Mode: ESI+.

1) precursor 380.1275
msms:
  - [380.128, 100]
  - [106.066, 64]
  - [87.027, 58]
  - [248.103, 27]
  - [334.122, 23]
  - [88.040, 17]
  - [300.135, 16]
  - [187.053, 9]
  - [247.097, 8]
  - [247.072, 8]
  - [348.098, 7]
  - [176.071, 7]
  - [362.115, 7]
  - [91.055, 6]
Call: Best ion formula, uncertain: C17H22N3O5S+. Estimated probability 0.74. Retention 3.9 min.
Peak assignments: 380.128 = C17H22N3O5S+ precursor; 334.122 = C16H20N3O3S+ (loss of CH2O2); 300.135 = C16H18N3O3+ (loss of CH4O2S); 248.103 = C12H14N3O3+ (loss of C5H8O2S); 247.097 = C14H15O4+ (loss of C3H7N3OS); 247.072 = C12H11N2O4+ (loss of C5H11NOS); 187.053 = C7H11N2O2S+ (loss of C10H11NO3); 176.071 = C10H10NO2+; 106.066 = C7H8N+; 91.055 = C7H7+; 88.040 = C3H6NO2+; 87.027 = C4H7S+

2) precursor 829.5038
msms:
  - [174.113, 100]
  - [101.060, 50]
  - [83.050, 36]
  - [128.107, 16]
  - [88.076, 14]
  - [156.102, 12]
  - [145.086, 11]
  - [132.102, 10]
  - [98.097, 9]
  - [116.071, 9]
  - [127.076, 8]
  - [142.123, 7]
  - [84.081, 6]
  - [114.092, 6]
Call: Likely formula C42H72N2O14 ([M+H]+, ion C42H73N2O14+). Likely class: Organooxygen compounds. Estimated probability 0.99. Retention 3.9 min.
Peak assignments: 174.113 = C8H16NO3+; 156.102 = C8H14NO2+; 145.086 = C7H13O3+; 142.123 = C8H16NO+; 132.102 = C6H14NO2+; 128.107 = C7H14NO+; 127.076 = C7H11O2+; 116.071 = C5H10NO2+; 114.092 = C6H12NO+; 101.060 = C5H9O2+; 98.097 = C6H12N+; 88.076 = C4H10NO+; 84.081 = C5H10N+; 83.050 = C5H7O+
Chance of each structure for C42H72N2O14 [M+H]+: CC1CC=CC=CC(OC2CCC(N(C)C)C(C)O2)C(C)CC(CC=O)C(OC2OC(C)C(OC3CC(C)(O)C(O)C(C)O3)C(N(C)C)C2O)C(O)C(O)CC(=O)O1 (in silico): 8%; CNC1CCC(OC2C=CC=CCC(C)OC(=O)CC(O)C(OC)C(OC3OC(C)C(OC4CC(C)(O)C(O)C(C)O4)C(N(C)C)C3O)C(CC=O)CC2C)OC1C (in silico): 6%; something else: 86%

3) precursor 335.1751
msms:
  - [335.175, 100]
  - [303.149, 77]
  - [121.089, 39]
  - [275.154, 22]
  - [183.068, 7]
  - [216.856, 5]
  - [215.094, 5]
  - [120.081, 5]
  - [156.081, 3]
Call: Composition C21H23N2O2+; not identified further. Estimated probability 1.00. Retention 3.9 min.
Peak assignments: 335.175 = C21H23N2O2+ precursor; 303.149 = C20H19N2O+ (loss of CH4O); 275.154 = C19H19N2+ (loss of C2H4O2); 156.081 = C11H10N+ (loss of C10H13NO2); 121.089 = C8H11N+•; 120.081 = C8H10N+
Chance of each structure for C21H22N2O2 [M+H]+: C=CC12C=CCN3CCC4(C(=C(C(=O)OC)C1)Nc1ccccc14)C32: 14%; something else: 86%

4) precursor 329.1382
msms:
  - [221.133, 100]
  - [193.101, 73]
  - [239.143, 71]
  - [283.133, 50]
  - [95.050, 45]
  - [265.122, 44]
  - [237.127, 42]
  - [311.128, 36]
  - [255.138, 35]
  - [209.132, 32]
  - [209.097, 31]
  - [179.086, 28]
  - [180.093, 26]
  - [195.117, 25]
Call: Composition C19H21O5+; not identified further. Likely class: Prenol lipids. Estimated probability 1.00. Retention 3.9 min.
Peak assignments: 311.128 = C19H19O4+ (loss of H2O); 283.133 = C18H19O3+ (loss of CH2O2); 265.122 = C18H17O2+ (loss of CH2O2 + H2O); 255.138 = C17H19O2+ (loss of C2H2O3); 239.143 = C17H19O+ (loss of C2H2O4); 237.127 = C17H17O+ (loss of C2H4O4); 221.133 = C17H17+ (loss of C2H4O5); 209.132 = C16H17+ (loss of C3H4O5); 209.097 = C15H13O+ (loss of C4H8O4); 195.117 = C15H15+ (loss of C4H6O5); 193.101 = C15H13+ (loss of C4H8O5); 180.093 = C14H12+•; 179.086 = C14H11+ (loss of C5H10O5); 95.050 = C6H7O+

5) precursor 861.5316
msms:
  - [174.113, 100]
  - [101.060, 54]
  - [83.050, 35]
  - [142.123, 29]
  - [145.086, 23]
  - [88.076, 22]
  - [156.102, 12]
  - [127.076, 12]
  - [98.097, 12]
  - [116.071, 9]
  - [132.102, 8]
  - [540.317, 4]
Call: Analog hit: Spiramycin | COC1C(O)CC(=O)OC(C)CC=CC=CC(OC2CCC(N(C)C)C(C)O2)C(C)CC(CC=O)C1OC1OC(C)C(OC2CC(C)(O)C(O)C(C)O2)C(N(C)C)C1O | [M+H]+ | delta +18.0106 | +H2O. Ion formula C43H77N2O15+. Most simply water added: a hydrated form, or a less dehydrated ion of the same compound, position undetermined. The scaffold is a hypothesis. Retention 3.9 min.
Peak assignments: 540.317 = C28H46NO9+; 174.113 = C8H16NO3+; 156.102 = C8H14NO2+; 145.086 = C7H13O3+; 142.123 = C8H16NO+; 132.102 = C6H14NO2+; 127.076 = C7H11O2+; 116.071 = C5H10NO2+; 101.060 = C5H9O2+; 98.097 = C6H12N+; 88.076 = C4H10NO+; 83.050 = C5H7O+

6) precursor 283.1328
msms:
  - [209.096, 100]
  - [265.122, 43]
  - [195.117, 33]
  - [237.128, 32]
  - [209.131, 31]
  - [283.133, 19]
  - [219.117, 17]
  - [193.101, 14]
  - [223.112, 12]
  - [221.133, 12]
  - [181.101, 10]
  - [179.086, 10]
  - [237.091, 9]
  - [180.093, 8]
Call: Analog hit: Gibberellic acid | C=C1CC23CC1(O)CCC2C12C=CC(O)C(C)(C(=O)O1)C2C3C(=O)O | [M+H-H2O]+ | delta -46.0055 | -CH2O2. Ion formula C18H19O3+. Treat the relationship as a lead only. Possibly an in-source product of scan 4. Retention 3.9 min.
Peak assignments: 283.133 = C18H19O3+ precursor; 265.122 = C18H17O2+ (loss of H2O); 237.128 = C17H17O+ (loss of CH2O2); 223.112 = C16H15O+ (loss of C2H4O2); 221.133 = C17H17+ (loss of CH2O3); 219.117 = C17H15+ (loss of CH2O2 + H2O); 209.096 = C15H13O+ (loss of C3H6O2); 195.117 = C15H15+ (loss of C3H4O3); 193.101 = C15H13+ (loss of C3H6O3); 181.101 = C14H13+ (loss of C4H6O3); 179.086 = C14H11+ (loss of C4H8O3)

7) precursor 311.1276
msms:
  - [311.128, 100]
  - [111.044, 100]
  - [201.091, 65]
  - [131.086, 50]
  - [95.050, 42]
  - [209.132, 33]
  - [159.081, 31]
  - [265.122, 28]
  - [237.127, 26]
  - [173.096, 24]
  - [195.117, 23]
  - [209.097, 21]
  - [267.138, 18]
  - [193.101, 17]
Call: Composition C19H19O4+; not identified further. Estimated probability 1.00. Retention 3.9 min.
Peak assignments: 311.128 = C19H19O4+ precursor; 267.138 = C18H19O2+ (loss of CO2); 265.122 = C18H17O2+ (loss of CH2O2); 237.127 = C17H17O+ (loss of C2H2O3); 209.132 = C16H17+ (loss of C3H2O4); 209.097 = C15H13O+ (loss of C4H6O3); 201.091 = C13H13O2+ (loss of C6H6O2); 195.117 = C15H15+ (loss of C4H4O4); 193.101 = C15H13+ (loss of C4H6O4); 173.096 = C12H13O+ (loss of C7H6O3); 159.081 = C11H11O+ (loss of C8H8O3); 131.086 = C10H11+ (loss of C9H8O4); 111.044 = C6H7O2+; 95.050 = C6H7O+

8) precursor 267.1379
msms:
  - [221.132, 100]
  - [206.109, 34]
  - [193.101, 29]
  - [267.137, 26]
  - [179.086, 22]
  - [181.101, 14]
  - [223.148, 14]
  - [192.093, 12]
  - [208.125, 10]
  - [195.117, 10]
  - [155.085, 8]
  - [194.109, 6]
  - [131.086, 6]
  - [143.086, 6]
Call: Composition C18H19O2+; not identified further. Estimated probability 1.00. Retention 3.9 min.
Peak assignments: 267.137 = C18H19O2+ precursor; 223.148 = C17H19+ (loss of CO2); 221.132 = C17H17+ (loss of CH2O2); 206.109 = C16H14+•; 195.117 = C15H15+ (loss of C3H4O2); 193.101 = C15H13+ (loss of C3H6O2); 192.093 = C15H12+•; 181.101 = C14H13+ (loss of C4H6O2); 179.086 = C14H11+ (loss of C4H8O2); 155.085 = C12H11+ (loss of C6H8O2); 143.086 = C11H11+ (loss of C7H8O2); 131.086 = C10H11+ (loss of C8H8O2)

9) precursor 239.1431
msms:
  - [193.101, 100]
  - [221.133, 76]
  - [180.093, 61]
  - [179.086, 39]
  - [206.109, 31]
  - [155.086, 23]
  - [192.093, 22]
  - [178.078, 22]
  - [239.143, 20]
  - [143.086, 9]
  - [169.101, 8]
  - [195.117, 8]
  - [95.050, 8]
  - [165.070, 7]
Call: Composition C17H19O+; not identified further. Estimated probability 1.00. Retention 3.9 min.
Peak assignments: 239.143 = C17H19O+ precursor; 221.133 = C17H17+ (loss of H2O); 206.109 = C16H14+•; 195.117 = C15H15+ (loss of C2H4O); 193.101 = C15H13+ (loss of C2H6O); 192.093 = C15H12+•; 180.093 = C14H12+•; 179.086 = C14H11+ (loss of C3H8O); 178.078 = C14H10+•; 169.101 = C13H13+ (loss of C4H6O); 165.070 = C13H9+ (loss of C4H10O); 155.086 = C12H11+ (loss of C5H8O); 143.086 = C11H11+ (loss of C6H8O); 95.050 = C6H7O+ (loss of C11H12)

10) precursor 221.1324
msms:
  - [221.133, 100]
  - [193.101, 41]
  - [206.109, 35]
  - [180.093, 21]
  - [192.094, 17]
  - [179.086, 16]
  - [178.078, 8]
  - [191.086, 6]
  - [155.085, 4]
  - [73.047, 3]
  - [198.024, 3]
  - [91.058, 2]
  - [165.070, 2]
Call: Composition C17H17+; not identified further. Estimated probability 0.99. Retention 3.9 min.
Peak assignments: 221.133 = C17H17+ precursor; 206.109 = C16H14+•; 193.101 = C15H13+ (loss of C2H4); 192.094 = C15H12+•; 191.086 = C15H11+ (loss of C2H6); 180.093 = C14H12+•; 179.086 = C14H11+ (loss of C3H6); 178.078 = C14H10+•; 165.070 = C13H9+ (loss of C4H8); 155.085 = C12H11+ (loss of C5H6)

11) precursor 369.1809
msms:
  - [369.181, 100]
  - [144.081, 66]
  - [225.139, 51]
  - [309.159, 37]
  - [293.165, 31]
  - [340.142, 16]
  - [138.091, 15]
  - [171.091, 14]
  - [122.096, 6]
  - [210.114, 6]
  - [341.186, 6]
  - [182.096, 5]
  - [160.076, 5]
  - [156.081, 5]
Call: Composition C21H25N2O4+; not identified further. Estimated probability 1.00. Retention 4.0 min.
Peak assignments: 369.181 = C21H25N2O4+ precursor; 341.186 = C20H25N2O3+ (loss of CO); 340.142 = C19H20N2O4+•; 309.159 = C19H21N2O2+ (loss of C2H4O2); 293.165 = C19H21N2O+ (loss of C2H4O3); 225.139 = C15H17N2+ (loss of C6H8O4); 210.114 = C11H16NO3+ (loss of C10H9NO); 182.096 = C13H12N+ (loss of C8H13NO4); 171.091 = C11H11N2+ (loss of C10H14O4); 160.076 = C10H10NO+; 156.081 = C11H10N+; 144.081 = C10H10N+; 138.091 = C8H12NO+; 122.096 = C8H12N+

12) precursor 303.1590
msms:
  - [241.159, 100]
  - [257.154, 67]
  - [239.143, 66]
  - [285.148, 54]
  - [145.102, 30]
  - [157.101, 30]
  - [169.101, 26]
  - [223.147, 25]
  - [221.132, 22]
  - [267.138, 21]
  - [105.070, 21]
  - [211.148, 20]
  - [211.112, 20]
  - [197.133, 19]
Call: Composition C18H23O4+; not identified further. Estimated probability 1.00. Retention 4.0 min.
Peak assignments: 285.148 = C18H21O3+ (loss of H2O); 267.138 = C18H19O2+ (loss of 2 H2O); 257.154 = C17H21O2+ (loss of CH2O2); 241.159 = C17H21O+ (loss of CH2O3); 239.143 = C17H19O+ (loss of CH2O2 + H2O); 221.132 = C17H17+ (loss of CH6O4); 211.148 = C16H19+ (loss of C2H4O4); 211.112 = C15H15O+ (loss of C3H8O3); 197.133 = C15H17+ (loss of C3H6O4); 169.101 = C13H13+ (loss of C5H10O4); 157.101 = C12H13+ (loss of C6H10O4); 145.102 = C11H13+ (loss of C7H10O4); 105.070 = C8H9+ (loss of C10H14O4)

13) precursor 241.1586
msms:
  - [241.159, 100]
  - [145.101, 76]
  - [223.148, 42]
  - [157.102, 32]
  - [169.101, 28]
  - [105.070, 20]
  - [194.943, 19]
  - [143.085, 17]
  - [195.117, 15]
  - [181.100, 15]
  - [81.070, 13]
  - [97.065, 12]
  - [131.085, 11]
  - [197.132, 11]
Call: Composition C17H21O+; not identified further. Estimated probability 1.00. Retention 4.0 min.
Peak assignments: 241.159 = C17H21O+ precursor; 223.148 = C17H19+ (loss of H2O); 197.132 = C15H17+ (loss of C2H4O); 195.117 = C15H15+ (loss of C2H6O); 169.101 = C13H13+ (loss of C4H8O); 157.102 = C12H13+ (loss of C5H8O); 145.101 = C11H13+ (loss of C6H8O); 131.085 = C10H11+ (loss of C7H10O); 105.070 = C8H9+ (loss of C9H12O); 97.065 = C6H9O+ (loss of C11H12); 81.070 = C6H9+ (loss of C11H12O)

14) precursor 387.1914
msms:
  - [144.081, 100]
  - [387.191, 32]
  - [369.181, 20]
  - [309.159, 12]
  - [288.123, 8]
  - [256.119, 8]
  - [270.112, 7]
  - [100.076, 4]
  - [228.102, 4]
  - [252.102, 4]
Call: Likely formula C21H26N2O5 ([M+H]+, ion C21H27N2O5+). Estimated probability 0.98. Retention 4.0 min.
Peak assignments: 387.191 = C21H27N2O5+ precursor; 369.181 = C21H25N2O4+ (loss of H2O); 309.159 = C19H21N2O2+ (loss of C2H6O3); 288.123 = C16H18NO4+ (loss of C5H9NO); 256.119 = C12H18NO5+ (loss of C9H9N); 252.102 = C16H14NO2+ (loss of C5H13NO3); 228.102 = C14H14NO2+ (loss of C7H13NO3); 144.081 = C10H10N+; 100.076 = C5H10NO+

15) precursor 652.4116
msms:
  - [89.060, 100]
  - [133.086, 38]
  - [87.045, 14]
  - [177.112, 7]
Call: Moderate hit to HO-PEG14-OH, OCCOCCOCCOCCOCCOCCOCCOCCOCCOCCOCCOCCOCCOCCO; C28H58O15 as [M+NH4]+. The formula is firmer than the structure. Retention 4.1 min.
Peak assignments: 177.112 = C8H17O4+; 133.086 = C6H13O3+; 89.060 = C4H9O2+; 87.045 = C4H7O2+

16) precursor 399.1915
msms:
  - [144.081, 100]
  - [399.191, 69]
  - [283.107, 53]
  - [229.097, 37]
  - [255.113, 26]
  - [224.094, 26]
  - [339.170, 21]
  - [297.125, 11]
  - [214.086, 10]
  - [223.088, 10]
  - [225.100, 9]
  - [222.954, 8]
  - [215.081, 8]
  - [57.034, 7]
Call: Likely formula C22H26N2O5 ([M+H]+, ion C22H27N2O5+). Likely class: Indoles and derivatives. Estimated probability 0.93. Retention 4.1 min.
Peak assignments: 399.191 = C22H27N2O5+ precursor; 339.170 = C20H23N2O3+ (loss of C2H4O2); 297.125 = C17H17N2O3+ (loss of C5H10O2); 283.107 = C16H15N2O3+ (loss of C6H12O2); 255.113 = C15H15N2O2+ (loss of C7H12O3); 229.097 = C13H13N2O2+ (loss of C9H14O3); 223.088 = C14H11N2O+ (loss of C8H16O4); 215.081 = C12H11N2O2+ (loss of C10H16O3); 214.086 = C13H12NO2+ (loss of C9H15NO3); 144.081 = C10H10N+; 57.034 = C3H5O+

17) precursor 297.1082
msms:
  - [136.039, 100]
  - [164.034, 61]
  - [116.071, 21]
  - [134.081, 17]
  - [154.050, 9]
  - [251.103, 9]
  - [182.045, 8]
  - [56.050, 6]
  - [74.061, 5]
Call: C13H16N2O6, [M+H]+: methyl 2-[(3-formamido-2-hydroxybenzoyl)amino]-3-hydroxybutanoate or an isomer (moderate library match). C(C)(O)C(NC(=O)c1cccc(NC=O)c1O)C(=O)OC. Retention 4.1 min.
Peak assignments: 251.103 = C12H15N2O4+ (loss of CH2O2); 182.045 = C8H8NO4+ (loss of C5H9NO2); 164.034 = C8H6NO3+ (loss of C5H11NO3); 154.050 = C7H8NO3+ (loss of C6H9NO3); 136.039 = C7H6NO2+ (loss of C6H11NO4); 134.081 = C5H12NO3+ (loss of C8H5NO3); 116.071 = C5H10NO2+ (loss of C8H7NO4); 74.061 = C3H8NO+

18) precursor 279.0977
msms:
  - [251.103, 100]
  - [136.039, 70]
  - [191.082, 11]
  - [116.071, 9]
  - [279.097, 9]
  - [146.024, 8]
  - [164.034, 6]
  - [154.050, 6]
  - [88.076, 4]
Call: Composition C13H15N2O5+; not identified further. Estimated probability 0.99. Retention 4.1 min.
Peak assignments: 279.097 = C13H15N2O5+ precursor; 251.103 = C12H15N2O4+ (loss of CO); 191.082 = C10H11N2O2+ (loss of C3H4O3); 164.034 = C8H6NO3+ (loss of C5H9NO2); 154.050 = C7H8NO3+ (loss of C6H7NO2); 136.039 = C7H6NO2+ (loss of C6H9NO3); 116.071 = C5H10NO2+ (loss of C8H5NO3); 88.076 = C4H10NO+ (loss of C9H5NO4)
Chance of each structure: COC(=O)C(NC(=O)c1cccc(NC=O)c1O)C(C)O as [M+H-H2O]+: 17%; COC(=O)C1N=C(c2cccc(NC=O)c2O)OC1C as [M+H]+ (in silico): 5%; CC1COC(=O)C1NC(=O)c1cccc(NC=O)c1O as [M+H]+ (in silico): 3%; something else: 75%

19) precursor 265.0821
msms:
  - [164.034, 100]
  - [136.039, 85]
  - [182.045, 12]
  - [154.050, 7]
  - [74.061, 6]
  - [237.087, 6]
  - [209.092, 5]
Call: Likely formula C12H12N2O5 ([M+H]+, ion C12H13N2O5+). Estimated probability 0.73. Retention 4.1 min.
Peak assignments: 237.087 = C11H13N2O4+ (loss of CO); 209.092 = C10H13N2O3+ (loss of C2O2); 182.045 = C8H8NO4+ (loss of C4H5NO); 164.034 = C8H6NO3+ (loss of C4H7NO2); 154.050 = C7H8NO3+ (loss of C5H5NO2); 136.039 = C7H6NO2+ (loss of C5H7NO3); 74.061 = C3H8NO+ (loss of C9H5NO4)
Chance of each structure: Streptomyceamide B, CC1OC(=O)c2cccc(NC=O)c2OC(=O)C1N as [M+H]+: 20%; CC1OC(=O)C1NC(=O)c1cccc(NC=O)c1O as [M+H]+ (in silico): 9%; N-(3-formamido-2-hydroxybenzoyl)-l-threonine, CC(O)C(NC(=O)c1cccc(NC=O)c1O)C(=O)O as [M+H-H2O]+: 6%; something else: 65%

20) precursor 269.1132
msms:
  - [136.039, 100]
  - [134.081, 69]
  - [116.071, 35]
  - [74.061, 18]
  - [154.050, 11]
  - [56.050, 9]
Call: Likely formula C12H16N2O5 ([M+H]+, ion C12H17N2O5+). Likely class: Carboxylic acids and derivatives. Estimated probability 0.99. Retention 4.1 min.
Peak assignments: 154.050 = C7H8NO3+ (loss of C5H9NO2); 136.039 = C7H6NO2+ (loss of C5H11NO3); 134.081 = C5H12NO3+ (loss of C7H5NO2); 116.071 = C5H10NO2+ (loss of C7H7NO3); 74.061 = C3H8NO+ (loss of C9H9NO4); 56.050 = C3H6N+
Chance of each structure for C12H16N2O5 [M+H]+: COC(=O)C(NC(=O)c1cccc(N)c1O)C(C)O (in silico): 20%; something else: 80%

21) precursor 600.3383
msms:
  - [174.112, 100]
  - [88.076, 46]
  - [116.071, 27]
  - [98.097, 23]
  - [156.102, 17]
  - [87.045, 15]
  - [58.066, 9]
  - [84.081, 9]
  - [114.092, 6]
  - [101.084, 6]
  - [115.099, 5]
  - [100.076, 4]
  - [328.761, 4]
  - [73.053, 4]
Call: Likely formula C30H49NO11 ([M+H]+, ion C30H50NO11+). Likely class: Organooxygen compounds. Estimated probability 0.96. Retention 4.1 min.
Peak assignments: 174.112 = C8H16NO3+; 156.102 = C8H14NO2+; 116.071 = C5H10NO2+; 114.092 = C6H12NO+; 100.076 = C5H10NO+; 98.097 = C6H12N+; 88.076 = C4H10NO+; 87.045 = C4H7O2+; 84.081 = C5H10N+; 58.066 = C3H8N+

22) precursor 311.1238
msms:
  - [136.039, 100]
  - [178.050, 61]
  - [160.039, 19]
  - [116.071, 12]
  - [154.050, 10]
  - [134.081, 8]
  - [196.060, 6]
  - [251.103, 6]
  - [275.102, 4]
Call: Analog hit: methyl 2-[(3-formamido-2-hydroxybenzoyl)amino]-3-hydroxybutanoate | COC(=O)C(NC(=O)c1cccc(NC=O)c1O)C(C)O | [M+H]+ | delta +14.0157 | +CH2. So [M+H]+ of C14H18N2O6. The scaffold is a hypothesis. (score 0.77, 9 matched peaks). Retention 4.1 min.
Peak assignments: 251.103 = C12H15N2O4+ (loss of C2H4O2); 196.060 = C9H10NO4+ (loss of C5H9NO2); 178.050 = C9H8NO3+ (loss of C5H11NO3); 160.039 = C9H6NO2+ (loss of C5H13NO4); 154.050 = C7H8NO3+ (loss of C7H11NO3); 136.039 = C7H6NO2+ (loss of C7H13NO4); 134.081 = C5H12NO3+ (loss of C9H7NO3); 116.071 = C5H10NO2+ (loss of C9H9NO4)

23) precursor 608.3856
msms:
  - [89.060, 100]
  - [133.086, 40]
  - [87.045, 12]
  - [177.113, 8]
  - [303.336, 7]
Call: [M+NH4]+ of C26H54O14: HO-PEG13-OH, OCCOCCOCCOCCOCCOCCOCCOCCOCCOCCOCCOCCOCCO. Likely class: Organooxygen compounds. Estimated probability 0.96. Retention 4.2 min.
Peak assignments: 177.113 = C8H17O4+; 133.086 = C6H13O3+; 89.060 = C4H9O2+; 87.045 = C4H7O2+
Chance of each structure for C26H54O14 [M+NH4]+: HO-PEG13-OH, OCCOCCOCCOCCOCCOCCOCCOCCOCCOCCOCCOCCOCCO: 96%; something else: 4%

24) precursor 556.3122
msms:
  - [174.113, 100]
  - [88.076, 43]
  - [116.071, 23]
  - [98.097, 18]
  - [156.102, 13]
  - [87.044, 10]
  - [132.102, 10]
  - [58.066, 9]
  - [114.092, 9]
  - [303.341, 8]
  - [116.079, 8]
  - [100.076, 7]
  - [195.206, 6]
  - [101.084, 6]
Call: Likely formula C28H45NO10 ([M+H]+, ion C28H46NO10+). Likely class: Organooxygen compounds. Estimated probability 0.92. Retention 4.2 min.
Peak assignments: 174.113 = C8H16NO3+; 156.102 = C8H14NO2+; 132.102 = C6H14NO2+; 116.071 = C5H10NO2+; 114.092 = C6H12NO+; 100.076 = C5H10NO+; 98.097 = C6H12N+; 88.076 = C4H10NO+; 87.044 = C4H7O2+; 58.066 = C3H8N+
Chance of each structure for C28H45NO10 [M+H]+: COC1C(O)CC(=O)OC(C)CC=CC=CC(=O)C(C)CC(CC=O)C1OC1OC(C)C(O)C(N(C)C)C1O (in silico): 9%; COC1C(O)CC(=O)OC(C)CC(=O)C=CC=CC(C)CC(CC=O)C1OC1OC(C)C(O)C(N(C)C)C1O: 4%; something else: 87%

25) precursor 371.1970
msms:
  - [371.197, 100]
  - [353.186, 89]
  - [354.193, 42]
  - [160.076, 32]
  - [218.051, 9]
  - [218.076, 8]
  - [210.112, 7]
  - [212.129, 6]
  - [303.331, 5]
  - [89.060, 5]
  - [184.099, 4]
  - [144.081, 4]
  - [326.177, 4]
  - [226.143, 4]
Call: Likely formula C21H26N2O4 ([M+H]+, ion C21H27N2O4+). Estimated probability 0.98. Retention 4.3 min.
Peak assignments: 371.197 = C21H27N2O4+ precursor; 354.193 = C21H26N2O3+•; 353.186 = C21H25N2O3+ (loss of H2O); 226.143 = C12H20NO3+ (loss of C9H7NO); 212.129 = C11H18NO3+ (loss of C10H9NO); 210.112 = C11H16NO3+ (loss of C10H11NO); 160.076 = C10H10NO+; 144.081 = C10H10N+
Chance of each structure for C21H26N2O4 [M+H]+: COC(=O)C1C(O)CCC2CN3CCC4(O)C(=Nc5ccccc54)C3CC21: 27%; COC(=O)C1C(O)CCC2CN3CCc4c(n(O)c5ccccc45)C3CC21: 9%; Yohimbine beta-N-oxide, COC(=O)C1C(O)CCC2C[N+]3([O-])CCc4c([nH]c5ccccc45)C3CC21: 4%; something else: 60%

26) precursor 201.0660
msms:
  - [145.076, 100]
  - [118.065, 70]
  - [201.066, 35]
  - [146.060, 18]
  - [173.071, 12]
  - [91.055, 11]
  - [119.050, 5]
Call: Composition C11H9N2O2+; not identified further. Estimated probability 1.00. Retention 4.3 min.
Peak assignments: 201.066 = C11H9N2O2+ precursor; 173.071 = C10H9N2O+ (loss of CO); 146.060 = C9H8NO+ (loss of C2HNO); 145.076 = C9H9N2+ (loss of C2O2); 119.050 = C8H7O+ (loss of C3H2N2O); 118.065 = C8H8N+ (loss of C3HNO2); 91.055 = C7H7+ (loss of C4H2N2O2)

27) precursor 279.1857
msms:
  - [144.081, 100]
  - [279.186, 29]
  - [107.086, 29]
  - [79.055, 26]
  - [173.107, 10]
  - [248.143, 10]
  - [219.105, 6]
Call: Likely formula C19H22N2 ([M+H]+, ion C19H23N2+). Estimated probability 0.91. Retention 4.4 min.
Peak assignments: 279.186 = C19H23N2+ precursor; 248.143 = C18H18N+ (loss of CH5N); 173.107 = C11H13N2+ (loss of C8H10); 144.081 = C10H10N+ (loss of C9H13N); 107.086 = C8H11+ (loss of C11H12N2); 79.055 = C6H7+
Chance of each structure for C19H22N2 [M+H]+: CCC1=CC2CC3c4[nH]c5ccccc5c4CCN(C2)C13: 33%; CCC12C=CC3C(C1)c1[nH]c4ccccc4c1CCN3C2: 6%; CC1=CCC2C(C1)CN1CCc3c([nH]c4ccccc34)C21: 5%; CCC1=CC2CCC1N1CCc3c([nH]c4ccccc34)C21 (in silico): 3%; something else: 53%

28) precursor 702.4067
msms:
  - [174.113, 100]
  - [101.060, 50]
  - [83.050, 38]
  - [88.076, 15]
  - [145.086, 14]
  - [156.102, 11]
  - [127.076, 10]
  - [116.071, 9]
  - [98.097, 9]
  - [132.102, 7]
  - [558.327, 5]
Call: Likely formula C35H59NO13 ([M+H]+, ion C35H60NO13+). Likely class: Organooxygen compounds. Estimated probability 1.00. Retention 4.5 min.
Peak assignments: 558.327 = C28H48NO10+ (loss of C7H12O3); 174.113 = C8H16NO3+; 156.102 = C8H14NO2+; 145.086 = C7H13O3+; 132.102 = C6H14NO2+; 127.076 = C7H11O2+; 116.071 = C5H10NO2+; 101.060 = C5H9O2+; 98.097 = C6H12N+; 88.076 = C4H10NO+; 83.050 = C5H7O+
Chance of each structure for C35H59NO13 [M+H]+: Turimycin, COC1C(O)CC(=O)OC(C)CC=CC=CC(O)C(C)CC(CC=O)C1OC1OC(C)C(OC2CC(C)(O)C(O)C(C)O2)C(N(C)C)C1O: 52%; something else: 48%

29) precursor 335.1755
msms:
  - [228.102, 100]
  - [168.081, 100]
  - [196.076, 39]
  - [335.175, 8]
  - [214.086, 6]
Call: Likely formula C21H22N2O2 ([M+H]+, ion C21H23N2O2+). Estimated probability 0.86. Retention 4.5 min.
Peak assignments: 335.175 = C21H23N2O2+ precursor; 228.102 = C14H14NO2+ (loss of C7H9N); 214.086 = C13H12NO2+ (loss of C8H11N); 196.076 = C13H10NO+ (loss of C8H13NO); 168.081 = C12H10N+ (loss of C9H13NO2)
Chance of each structure: C=C(C(=O)OC)c1[nH]c2ccccc2c1CC[n+]1cccc(CC)c1 as [M]+: 6%; Lochnericine, CCC12CC(C(=O)OC)=C3Nc4ccccc4C34CCN(CC3OC31)C42 as [M+H-H2O]+: 5%; C=CC12C=CCN3CCC4(C(=C(C(=O)OC)C1)Nc1ccccc14)C32 as [M+H]+: 4%; something else: 85%

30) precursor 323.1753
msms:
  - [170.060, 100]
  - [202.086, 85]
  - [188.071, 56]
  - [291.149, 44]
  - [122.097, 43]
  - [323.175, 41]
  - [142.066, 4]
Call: Likely formula C20H22N2O2 ([M+H]+, ion C20H23N2O2+). Estimated probability 0.99. Retention 4.5 min.
Peak assignments: 323.175 = C20H23N2O2+ precursor; 291.149 = C19H19N2O+ (loss of CH4O); 202.086 = C12H12NO2+ (loss of C8H11N); 188.071 = C11H10NO2+ (loss of C9H13N); 170.060 = C11H8NO+ (loss of C9H15NO); 142.066 = C10H8N+ (loss of C10H15NO2); 122.097 = C8H12N+
Chance of each structure for C20H22N2O2 [M+H]+: Akuammicine, CC=C1CN2CCC34C(=C(C(=O)OC)C1CC23)Nc1ccccc14: 38%; something else: 62%

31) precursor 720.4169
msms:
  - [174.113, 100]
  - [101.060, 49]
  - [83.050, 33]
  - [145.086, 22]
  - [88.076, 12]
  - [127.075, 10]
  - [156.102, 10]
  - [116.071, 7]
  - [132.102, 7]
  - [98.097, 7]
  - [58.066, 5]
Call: Composition C35H62NO14+; not identified further. Estimated probability 0.99. Retention 4.5 min.
Peak assignments: 174.113 = C8H16NO3+; 156.102 = C8H14NO2+; 145.086 = C7H13O3+; 132.102 = C6H14NO2+; 127.075 = C7H11O2+; 116.071 = C5H10NO2+; 101.060 = C5H9O2+; 98.097 = C6H12N+; 88.076 = C4H10NO+; 83.050 = C5H7O+; 58.066 = C3H8N+

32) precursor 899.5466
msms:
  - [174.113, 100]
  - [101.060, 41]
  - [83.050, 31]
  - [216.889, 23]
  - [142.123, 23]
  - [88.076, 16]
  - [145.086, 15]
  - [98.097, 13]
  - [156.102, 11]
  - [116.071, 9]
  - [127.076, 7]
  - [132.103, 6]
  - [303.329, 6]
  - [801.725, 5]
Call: Likely formula C46H78N2O15 ([M+H]+, ion C46H79N2O15+). Estimated probability 0.93. Retention 4.6 min.
Peak assignments: 174.113 = C8H16NO3+; 156.102 = C8H14NO2+; 145.086 = C7H13O3+; 142.123 = C8H16NO+; 132.103 = C6H14NO2+; 127.076 = C7H11O2+; 116.071 = C5H10NO2+; 101.060 = C5H9O2+; 98.097 = C6H12N+; 88.076 = C4H10NO+; 83.050 = C5H7O+
Chance of each structure for C46H78N2O15 [M+H]+: Spiramycin III, CCC(=O)OC1CC(=O)OC(C)CC=CC=CC(OC2CCC(N(C)C)C(C)O2)C(C)CC(CC=O)C(OC2OC(C)C(OC3CC(C)(O)C(O)C(C)O3)C(N(C)C)C2O)C1OC: 48%; CCC(=O)OC1CC(=O)OC(C)CC=CC=CC(OC2CCC(N(C)C)C(C)O2)C(C)CC(OC=O)C(OC2OC(C)C(OC3CC(C)(O)C(O)C(C)O3)C(N(C)C)C2O)C1CC: 3%; CCC(=O)OC1C(OC2C(CC=O)CC(C)C(OC3CCC(N(C)C)C(C)O3)C=CC=CCC(C)OC(=O)CC(O)C2OC)OC(C)C(OC2CC(C)(O)C(O)C(C)O2)C1N(C)C: 3%; COC1C(OC(C)=O)CC(=O)OC(C)CC=CC=CC(OC2CCC(N(C)C)C(C)O2)C(C)CC(CC=O)C1OC1OC(C)C(OC2CC(C)(OC)C(O)C(C)O2)C(N(C)C)C1O (in silico): 3%; something else: 43%

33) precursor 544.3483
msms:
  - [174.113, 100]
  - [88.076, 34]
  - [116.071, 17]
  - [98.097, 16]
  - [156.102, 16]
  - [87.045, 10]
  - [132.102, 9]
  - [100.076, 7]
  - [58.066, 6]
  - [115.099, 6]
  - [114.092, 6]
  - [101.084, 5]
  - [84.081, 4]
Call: Composition C28H50NO9+; not identified further. Estimated probability 0.98. Retention 4.6 min.
Peak assignments: 174.113 = C8H16NO3+; 156.102 = C8H14NO2+; 132.102 = C6H14NO2+; 116.071 = C5H10NO2+; 114.092 = C6H12NO+; 100.076 = C5H10NO+; 98.097 = C6H12N+; 88.076 = C4H10NO+; 87.045 = C4H7O2+; 84.081 = C5H10N+; 58.066 = C3H8N+

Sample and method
Mass spectrometer: Q Exactive HF
Preparation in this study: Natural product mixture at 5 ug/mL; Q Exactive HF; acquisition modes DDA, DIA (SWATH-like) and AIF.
Study design: A mixture of natural product standards was analysed with three acquisition modes: data-dependent MS/MS, data-independent (SWATH) and all-ion fragmentation. The design compares acquisition methods with triplicate injections.
Dose: 5 ug/mL
Material: mixture of natural product standards
Run type: standard
Method: data-dependent acquisition (DDA), Q Exactive HF
Project: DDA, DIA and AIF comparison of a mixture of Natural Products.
